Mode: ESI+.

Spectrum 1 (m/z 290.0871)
112.0759 103 C6H10NO+
138.0552 204 C7H8NO2+
156.0658 162 C7H10NO3+
166.0502 999 C8H8NO3+
170.0814 115 C8H12NO3+
184.0607 607 C8H10NO4+
194.0451 798 C9H8NO4+ loss of C2H8O4
196.0608 139 C9H10NO4+ loss of C2H6O4
198.0764 277 C9H12NO4+ loss of C2H4O4
212.0557 372 C9H10NO5+ loss of C2H6O3
226.0716 210 C10H12NO5+ loss of CH2O2 + H2O
228.0871 123 C10H14NO5+ loss of CH2O3
258.0612 120 C10H12NO7+ loss of CH4O
290.0871 97 C11H16NO8+ precursor
Ion formula C11H16NO8+; adduct and structure open. Confidence 0.99. It comes off at 360 s.

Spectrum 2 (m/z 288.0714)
73.0288 149 C3H5O2+
112.0394 59 C5H6NO2+
116.0345 151 C4H6NO3+
128.0344 172 C5H6NO3+
142.0504 45 C6H8NO3+
144.0291 66 C5H6NO4+
154.0501 351 C7H8NO3+
170.0450 234 C7H8NO4+
172.0241 123 C6H6NO5+
172.0610 189 C7H10NO4+
198.0401 253 C8H8NO5+ loss of C3H6O3
216.0508 999 C8H10NO6+ loss of C3H4O2
242.0664 111 C10H12NO6+ loss of CH2O2
288.0713 225 C11H14NO8+ precursor
Ion formula C11H14NO8+; adduct and structure open. Confidence 0.93. It comes off at 362 s.

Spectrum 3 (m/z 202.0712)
72.9375 119
90.9480 153
97.0286 225 C5H5O2+
110.0601 218 C6H8NO+ loss of C2H4O4
112.0394 186 C5H6NO2+ loss of C3H6O3
112.0758 122 C6H10NO+ loss of C2H2O4
113.0235 258 C5H5O3+ loss of C3H7NO2
125.9612 122
138.0552 999 C7H8NO2+ loss of CH2O2 + H2O
149.9614 130
156.0660 180 C7H10NO3+ loss of CH2O2
166.0503 127 C8H8NO3+ loss of 2 H2O
184.0609 125 C8H10NO4+ loss of H2O
184.0970 118
Ion formula C8H12NO5+; adduct and structure open. Confidence 1.00. It comes off at 368 s.
Structure candidates for C8H11NO5 [M+H]+, most likely first: 0.09 CC(=CC(=O)O)C(=O)NC(C)C(=O)O (in silico); 0.03 CC(=CC(=O)NC(C)C(=O)O)C(=O)O (in silico); 0.88 not listed

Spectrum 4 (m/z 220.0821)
82.0654 304 C5H8N+
84.0446 472 C4H6NO+
85.0286 86 C4H5O2+
90.0551 179 C3H8NO2+
102.0551 34
110.0602 301 C6H8NO+
116.0343 23
124.0759 27
128.0708 659 C6H10NO2+ loss of C2H4O4
156.0658 834 C7H10NO3+ loss of CH2O2 + H2O
174.0764 999 C7H12NO4+ loss of CH2O2
184.0971 30
202.1076 43
220.0820 172 C8H14NO6+ precursor
C8H14NO6+; most likely C8H13NO6 as [M+H]+. No structure assigned. Likely class: Carboxylic acids and derivatives. Confidence 1.00. It comes off at 372 s.
Structure candidates for C8H13NO6 [M+H]+, most likely first: 0.34 2-(1-carboxyethylamino)pentanedioic acid, CC(NC(CCC(=O)O)C(=O)O)C(=O)O; 0.66 not listed

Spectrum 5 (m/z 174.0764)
82.0654 999 C5H8N+ loss of C2H4O4
84.0446 712 C4H6NO+ loss of C3H6O3
85.0287 146 C4H5O2+ loss of C3H7NO2
86.0601 47 C4H8NO+ loss of C3H4O3
90.0551 30
100.0759 131 C5H10NO+ loss of C2H2O3
102.0551 56 C4H8NO2+ loss of C3H4O2
110.0603 623 C6H8NO+ loss of CH2O2 + H2O
114.0551 54 C5H8NO2+ loss of C2H4O2
128.0708 921 C6H10NO2+ loss of CH2O2
128.1073 29
156.0659 230 C7H10NO3+ loss of H2O
156.1018 39
174.0770 131 C7H12NO4+ precursor
Ion formula C7H12NO4+; adduct and structure open. Confidence 1.00. It comes off at 373 s.

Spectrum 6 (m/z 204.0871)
84.0446 978 C4H6NO+
85.0286 340 C4H5O2+
90.0549 243
96.0445 256 C5H6NO+
97.0286 300 C5H5O2+
98.0601 283 C5H8NO+
112.0760 242
114.0551 498 C5H8NO2+ loss of C3H6O3
126.0551 741 C6H8NO2+ loss of C2H6O3
138.0555 253 C7H8NO2+ loss of CH6O3
140.0708 999 C7H10NO2+ loss of CH2O2 + H2O
144.0658 482 C6H10NO3+ loss of C2H4O2
186.0767 647 C8H12NO4+ loss of H2O
204.0870 502 C8H14NO5+ precursor
Tentative: N-acetylglucosamine (C8H15NO6, [M+H-H2O]+), CC(=O)NC1C(O)OC(CO)C(O)C1O, or a close isomer. It comes off at 374 s.

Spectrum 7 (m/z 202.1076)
72.0447 128 C3H6NO+
72.9374 97
73.0288 104 C3H5O2+
90.9477 123
95.0493 107 C6H7O+
98.0239 140 C4H4NO2+
100.0395 100 C4H6NO2+
116.0344 260 C4H6NO3+ loss of C5H10O
124.0760 320 C7H10NO+ loss of C2H6O3
125.9612 119
142.0865 268 C7H12NO2+ loss of C2H4O2
156.0658 213 C7H10NO3+ loss of C2H6O
184.0972 289 C9H14NO3+ loss of H2O
202.1075 999 C9H16NO4+ precursor
Ion formula C9H16NO4+; adduct and structure open. Confidence 1.00. It comes off at 379 s.

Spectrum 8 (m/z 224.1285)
79.0546 164 C6H7+
86.0605 20
91.0543 190 C7H7+
93.0701 525 C7H9+
95.0494 62 C6H7O+
103.0545 15
119.0492 169 C8H7O+
121.0650 711 C8H9O+
136.0620 85
165.0550 362 C9H9O3+ loss of C3H9N
178.1236 22
206.0824 18
206.1016 19
224.1290 999 C12H18NO3+ precursor
Ion formula C12H18NO3+; adduct and structure open. Confidence 1.00. It comes off at 387 s.
Structure candidates for C12H18NO3 [M]+, most likely first: 0.10 tyrosine betaine, C[N+](C)(C)C(Cc1ccc(O)cc1)C(=O)O; 0.05 C[N+](C)(C)CC(OC(=O)O)c1ccccc1 (in silico); 0.85 not listed

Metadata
Study organism: Solanum lycopersicum
Acquired on: Q Exactive
Sample metadata: method: Scherzo column, positive ESI, Q Exactive; material: soil; extract: methanol-water (1:1)
Dataset: Tomato Endophyte Positive Mode
